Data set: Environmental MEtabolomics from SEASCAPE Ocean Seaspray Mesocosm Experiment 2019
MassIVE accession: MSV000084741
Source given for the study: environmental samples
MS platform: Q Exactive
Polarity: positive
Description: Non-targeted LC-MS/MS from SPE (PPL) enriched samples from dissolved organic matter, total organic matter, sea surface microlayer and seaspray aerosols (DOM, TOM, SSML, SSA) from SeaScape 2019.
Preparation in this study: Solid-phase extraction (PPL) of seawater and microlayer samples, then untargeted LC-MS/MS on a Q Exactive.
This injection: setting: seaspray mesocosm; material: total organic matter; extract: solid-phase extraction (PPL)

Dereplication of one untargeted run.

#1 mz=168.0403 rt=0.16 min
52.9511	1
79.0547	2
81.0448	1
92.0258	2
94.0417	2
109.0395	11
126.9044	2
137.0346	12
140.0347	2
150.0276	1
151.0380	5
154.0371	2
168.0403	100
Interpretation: Best formula C6H5N3O3 as [M+H]+; not identified further.
Peak formulas, by exact mass: 168.0403 C6H6N3O3+ (precursor); 151.0380 C6H5N3O2+•; 109.0395 C5H5N2O+ (CHNO2 lost); 81.0448 C4H5N2+ (C2HNO3 lost)

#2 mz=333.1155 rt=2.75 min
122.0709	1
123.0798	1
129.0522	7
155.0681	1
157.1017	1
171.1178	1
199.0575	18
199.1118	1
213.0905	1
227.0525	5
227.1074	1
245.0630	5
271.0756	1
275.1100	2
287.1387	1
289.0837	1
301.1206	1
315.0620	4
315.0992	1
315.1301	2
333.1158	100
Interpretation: Ion C12H22NaO9+, likely [M+Na]+ of C12H22O9; structure open.
Peak formulas, by exact mass: 333.1158 C12H22NaO9+ (precursor); 275.1100 C10H20NaO7+ (C2H2O2 lost); 245.0630 C8H14NaO7+ (C4H8O2 lost); 227.0525 C8H12NaO6+; 199.0575 C7H12NaO5+; 155.0681 C6H12NaO3+; 129.0522 C4H10NaO3+
Candidates for C12H22O9 [M+Na]+, with the chance of each: bis[2-(2-hydroxyethoxy)ethyl] 2-hydroxybutanedioate, O=C(CC(O)C(=O)OCCOCCO)OCCOCCO 0.10; other 0.90

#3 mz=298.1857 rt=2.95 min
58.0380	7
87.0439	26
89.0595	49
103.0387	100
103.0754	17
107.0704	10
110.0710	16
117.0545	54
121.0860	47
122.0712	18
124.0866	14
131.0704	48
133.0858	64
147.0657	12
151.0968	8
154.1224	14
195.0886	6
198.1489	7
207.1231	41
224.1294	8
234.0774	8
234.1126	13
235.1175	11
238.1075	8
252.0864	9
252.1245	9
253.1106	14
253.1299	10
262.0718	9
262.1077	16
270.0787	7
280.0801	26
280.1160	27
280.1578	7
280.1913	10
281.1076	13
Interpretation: Ion C12H28NO7+, likely [M+NH4]+ of C12H24O7; structure open.
Peak formulas, by exact mass: 235.1175 C10H19O6+ (C2H9NO lost); 207.1231 C9H19O5+ (C3H9NO2 lost); 198.1489 C11H20NO2+; 154.1224 C9H16NO+; 151.0968 C6H15O4+; 147.0657 C6H11O4+; 133.0858 C6H13O3+; 131.0704 C6H11O3+; 121.0860 C5H13O3+; 117.0545 C5H9O3+; 107.0704 C4H11O3+; 103.0754 C5H11O2+; 103.0387 C4H7O3+; 89.0595 C4H9O2+; 87.0439 C4H7O2+
Candidates for C12H24O7 [M+NH4]+, with the chance of each: CCOC(=O)COCCOCCOCCOCCO 0.18; other 0.82

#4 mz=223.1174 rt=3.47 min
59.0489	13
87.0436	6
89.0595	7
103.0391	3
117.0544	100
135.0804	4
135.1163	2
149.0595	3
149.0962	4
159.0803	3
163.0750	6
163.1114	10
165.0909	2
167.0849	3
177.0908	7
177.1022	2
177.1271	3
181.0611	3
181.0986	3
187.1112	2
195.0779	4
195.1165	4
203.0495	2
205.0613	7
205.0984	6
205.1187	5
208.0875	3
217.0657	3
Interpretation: Ion C9H19O6+, likely [M+H]+ of C9H18O6; structure open. Likely class: Carboxylic acids and derivatives.
Peak formulas, by exact mass: 117.0544 C5H9O3+; 89.0595 C4H9O2+; 87.0436 C4H7O2+; 59.0489 C3H7O+
Candidates for C9H18O6 [M+H]+, with the chance of each: 2-[2-(2-hydroxyethoxy)ethoxy]ethyl 2-methoxyacetate, COCC(=O)OCCOCCOCCO 0.18; methyl 2-[2-[2-(2-hydroxyethoxy)ethoxy]ethoxy]acetate, COC(=O)COCCOCCOCCO 0.11; other 0.71

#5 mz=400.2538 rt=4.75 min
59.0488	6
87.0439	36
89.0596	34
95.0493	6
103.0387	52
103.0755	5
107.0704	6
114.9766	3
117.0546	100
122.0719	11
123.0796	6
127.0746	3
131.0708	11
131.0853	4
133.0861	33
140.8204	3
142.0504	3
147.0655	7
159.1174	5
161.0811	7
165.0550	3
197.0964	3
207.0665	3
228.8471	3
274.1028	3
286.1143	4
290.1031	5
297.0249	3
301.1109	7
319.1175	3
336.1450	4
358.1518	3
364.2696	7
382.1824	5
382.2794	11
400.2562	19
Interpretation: Ion C17H38NO9+, likely [M+NH4]+ of C17H34O9; structure open. Likely class: Carboxylic acids and derivatives.
Peak formulas, by exact mass: 400.2562 C17H38NO9+ (precursor); 161.0811 C7H13O4+; 159.1174 C12H15+; 147.0655 C6H11O4+; 133.0861 C6H13O3+; 131.0853 C10H11+; 131.0708 C6H11O3+; 123.0796 C8H11O+; 122.0719 C8H10O+•; 117.0546 C5H9O3+; 107.0704 C4H11O3+; 103.0755 C5H11O2+; 103.0387 C4H7O3+; 95.0493 C6H7O+; 89.0596 C4H9O2+; 87.0439 C4H7O2+; 59.0488 C3H7O+
Candidates for C17H34O9 [M+NH4]+, with the chance of each: CCOCCOCCOCCOCCOCCOCCOCC(=O)OC 0.40; CCOC(=O)CCOCCOCCOCCOCCOCCOCCO 0.03; other 0.57

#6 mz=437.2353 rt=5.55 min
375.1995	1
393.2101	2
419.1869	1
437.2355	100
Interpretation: [M+Na]+ of C18H38O10: Nonaethylene glycol, OCCOCCOCCOCCOCCOCCOCCOCCOCCO.
Peak formulas, by exact mass: 437.2355 C18H38NaO10+ (precursor); 393.2101 C16H34NaO9+ (C2H4O lost); 375.1995 C16H32NaO8+ (C2H6O2 lost)
Candidates for C18H38O10 [M+Na]+, with the chance of each: Nonaethylene glycol, OCCOCCOCCOCCOCCOCCOCCOCCOCCO 1.00; other 0.00

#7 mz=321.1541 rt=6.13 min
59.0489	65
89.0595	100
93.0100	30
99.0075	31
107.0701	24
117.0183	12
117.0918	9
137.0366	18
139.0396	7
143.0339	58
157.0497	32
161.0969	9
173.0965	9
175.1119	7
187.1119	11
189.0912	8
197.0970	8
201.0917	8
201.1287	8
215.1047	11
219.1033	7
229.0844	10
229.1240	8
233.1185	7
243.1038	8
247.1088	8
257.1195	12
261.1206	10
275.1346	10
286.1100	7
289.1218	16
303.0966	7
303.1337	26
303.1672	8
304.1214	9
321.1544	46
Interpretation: Ion C14H25O8+, likely [M+H]+ of C14H24O8; structure open.
Peak formulas, by exact mass: 321.1544 C14H25O8+ (precursor); 201.0917 C13H13O2+; 189.0912 C12H13O2+; 187.1119 C13H15O+; 175.1119 C12H15O+; 173.0965 C12H13O+; 161.0969 C11H13O+; 157.0497 C7H9O4+; 143.0339 C6H7O4+; 139.0396 C7H7O3+; 117.0918 C6H13O2+; 117.0183 C4H5O4+; 107.0701 C4H11O3+; 99.0075 C4H3O3+; 89.0595 C4H9O2+; 59.0489 C3H7O+
Candidates for C14H24O8 [M+H]+, with the chance of each: bis[2-(2-methoxyethoxy)ethyl] (Z)-but-2-enedioate, COCCOCCOC(=O)C=CC(=O)OCCOCCOC 0.18; other 0.82

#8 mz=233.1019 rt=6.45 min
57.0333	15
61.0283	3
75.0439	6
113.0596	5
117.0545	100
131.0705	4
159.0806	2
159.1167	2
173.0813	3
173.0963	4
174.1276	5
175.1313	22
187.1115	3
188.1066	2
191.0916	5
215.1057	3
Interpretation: Composition C10H17O6+; not identified further.
Peak formulas, by exact mass: 191.0916 C8H15O5+ (C2H2O lost); 131.0705 C6H11O3+; 117.0545 C5H9O3+; 113.0596 C6H9O2+; 75.0439 C3H7O2+; 57.0333 C3H5O+

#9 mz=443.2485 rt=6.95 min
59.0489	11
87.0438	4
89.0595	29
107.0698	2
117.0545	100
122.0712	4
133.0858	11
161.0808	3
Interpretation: Ion C19H39O11+, likely [M+H]+ of C19H38O11; structure open. Likely class: Carboxylic acids and derivatives.
Peak formulas, by exact mass: 133.0858 C6H13O3+; 117.0545 C5H9O3+; 89.0595 C4H9O2+; 87.0438 C4H7O2+; 59.0489 C3H7O+
Candidates for C19H38O11 [M+H]+, with the chance of each: COC(=O)COCCOCCOCCOCCOCCOCCOCCOCCO 0.43; O=C(O)CCOCCOCCOCCOCCOCCOCCOCCOCCO 0.10; other 0.47

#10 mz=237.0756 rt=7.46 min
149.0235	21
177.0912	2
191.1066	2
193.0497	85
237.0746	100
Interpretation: Composition C12H13O5+; not identified further.
Peak formulas, by exact mass: 237.0746 C12H13O5+ (precursor); 193.0497 C10H9O4+ (C2H4O lost); 149.0235 C8H5O3+ (C4H8O2 lost)
Candidates, with the chance of each: Bis(2-Hydroxyethyl) terephthalate, O=C(OCCO)c1ccc(C(=O)OCCO)cc1 as [M+H-H2O]+ 0.25; O=C1OCCOCCOC(=O)c2ccccc21 as [M+H]+ 0.08; O=C1OCCOCCOC(=O)c2cccc1c2 as [M+H]+ 0.07; O=C1OCCOCCOC(=O)c2ccc1cc2 as [M+H]+ 0.07; other 0.53

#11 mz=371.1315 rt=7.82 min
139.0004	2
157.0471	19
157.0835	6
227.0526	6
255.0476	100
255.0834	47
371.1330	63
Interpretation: Ion C15H24NaO9+, likely [M+Na]+ of C15H24O9; structure open.
Peak formulas, by exact mass: 371.1330 C15H24NaO9+ (precursor); 255.0834 C10H16NaO6+; 255.0476 C9H12NaO7+; 227.0526 C8H12NaO6+; 157.0835 C6H14NaO3+; 157.0471 C5H10NaO4+

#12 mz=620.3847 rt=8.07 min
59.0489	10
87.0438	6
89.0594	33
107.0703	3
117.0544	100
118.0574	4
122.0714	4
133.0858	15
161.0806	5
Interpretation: Ion C27H58NO14+, likely [M+NH4]+ of C27H54O14; structure open. Likely class: Carboxylic acids and derivatives.
Peak formulas, by exact mass: 161.0806 C7H13O4+; 133.0858 C6H13O3+; 117.0544 C5H9O3+; 89.0594 C4H9O2+; 87.0438 C4H7O2+; 59.0489 C3H7O+
Candidates for C27H54O14 [M+NH4]+, with the chance of each: CCOCCOCCOCCOCCOCCOCCOCCOCCOCCOCCOCCOCC(=O)OC 0.42; other 0.58

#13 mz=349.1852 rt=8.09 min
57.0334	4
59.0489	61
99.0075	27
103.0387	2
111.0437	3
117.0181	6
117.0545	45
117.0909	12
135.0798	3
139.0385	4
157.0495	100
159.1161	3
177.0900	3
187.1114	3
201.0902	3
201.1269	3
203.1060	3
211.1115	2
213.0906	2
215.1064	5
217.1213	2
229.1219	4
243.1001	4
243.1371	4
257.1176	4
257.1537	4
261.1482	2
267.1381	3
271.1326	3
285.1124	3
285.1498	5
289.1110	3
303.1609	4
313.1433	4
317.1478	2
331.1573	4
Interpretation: Ion C16H29O8+, likely [M+H]+ of C16H28O8; structure open.
Peak formulas, by exact mass: 215.1064 C14H15O2+; 157.0495 C7H9O4+; 139.0385 C7H7O3+; 117.0909 C6H13O2+; 117.0545 C5H9O3+; 117.0181 C4H5O4+; 99.0075 C4H3O3+; 59.0489 C3H7O+

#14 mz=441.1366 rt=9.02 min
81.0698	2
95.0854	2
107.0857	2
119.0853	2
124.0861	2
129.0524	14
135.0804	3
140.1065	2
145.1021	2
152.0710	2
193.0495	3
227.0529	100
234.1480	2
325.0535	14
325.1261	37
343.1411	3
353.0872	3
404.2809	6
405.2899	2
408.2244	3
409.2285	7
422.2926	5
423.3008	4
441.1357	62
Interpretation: Ion C18H26NaO11+, likely [M+Na]+ of C18H26O11; structure open. Likely class: Carboxylic acids and derivatives.
Peak formulas, by exact mass: 441.1357 C18H26NaO11+ (precursor); 325.1261 C14H22NaO7+; 325.0535 C12H14NaO9+; 227.0529 C8H12NaO6+; 129.0524 C4H10NaO3+

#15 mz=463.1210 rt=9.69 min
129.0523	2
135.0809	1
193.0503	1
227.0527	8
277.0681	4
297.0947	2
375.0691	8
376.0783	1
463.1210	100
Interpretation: Ion C20H24NaO11+, likely [M+Na]+ of C20H24O11; structure open. Likely class: Carboxylic acids and derivatives.
Peak formulas, by exact mass: 463.1210 C20H24NaO11+ (precursor); 376.0783 C18H16O9+•; 375.0691 C16H16NaO9+ (C4H8O2 lost); 297.0947 C12H18NaO7+; 277.0681 C12H14NaO6+; 227.0527 C8H12NaO6+; 193.0503 C10H9O4+; 135.0809 C9H11O+; 129.0523 C4H10NaO3+

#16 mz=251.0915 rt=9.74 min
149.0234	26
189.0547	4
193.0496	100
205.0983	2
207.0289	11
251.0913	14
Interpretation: Composition C13H15O5+; not identified further. Likely class: Benzene and substituted derivatives.
Peak formulas, by exact mass: 251.0913 C13H15O5+ (precursor); 207.0289 C10H7O5+ (C3H8 lost); 193.0496 C10H9O4+ (C3H6O lost); 189.0547 C11H9O3+ (C2H6O2 lost); 149.0234 C8H5O3+

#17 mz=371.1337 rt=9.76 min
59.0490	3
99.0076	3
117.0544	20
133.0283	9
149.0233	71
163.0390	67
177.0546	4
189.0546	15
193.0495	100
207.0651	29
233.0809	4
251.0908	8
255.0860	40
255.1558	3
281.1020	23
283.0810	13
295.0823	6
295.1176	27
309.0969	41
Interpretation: Ion C17H23O9+, likely [M+H]+ of C17H22O9; structure open. Likely class: Benzene and substituted derivatives.
Peak formulas, by exact mass: 309.0969 C15H17O7+ (C2H6O2 lost); 295.1176 C15H19O6+ (C2H4O3 lost); 283.0810 C13H15O7+ (C4H8O2 lost); 281.1020 C14H17O6+ (C3H6O3 lost); 255.0860 C12H15O6+; 251.0908 C13H15O5+; 207.0651 C11H11O4+; 193.0495 C10H9O4+; 189.0546 C11H9O3+; 177.0546 C10H9O3+; 163.0390 C9H7O3+; 149.0233 C8H5O3+; 133.0283 C8H5O2+; 117.0544 C5H9O3+

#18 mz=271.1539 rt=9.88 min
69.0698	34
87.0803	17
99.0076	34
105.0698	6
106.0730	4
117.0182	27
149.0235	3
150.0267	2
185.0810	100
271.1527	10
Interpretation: Ion formula probably C14H23O5+.
Peak formulas, by exact mass: 271.1527 C14H23O5+ (precursor); 185.0810 C9H13O4+ (C5H10O lost); 117.0182 C4H5O4+; 105.0698 C8H9+; 99.0076 C4H3O3+; 87.0803 C5H11O+; 69.0698 C5H9+
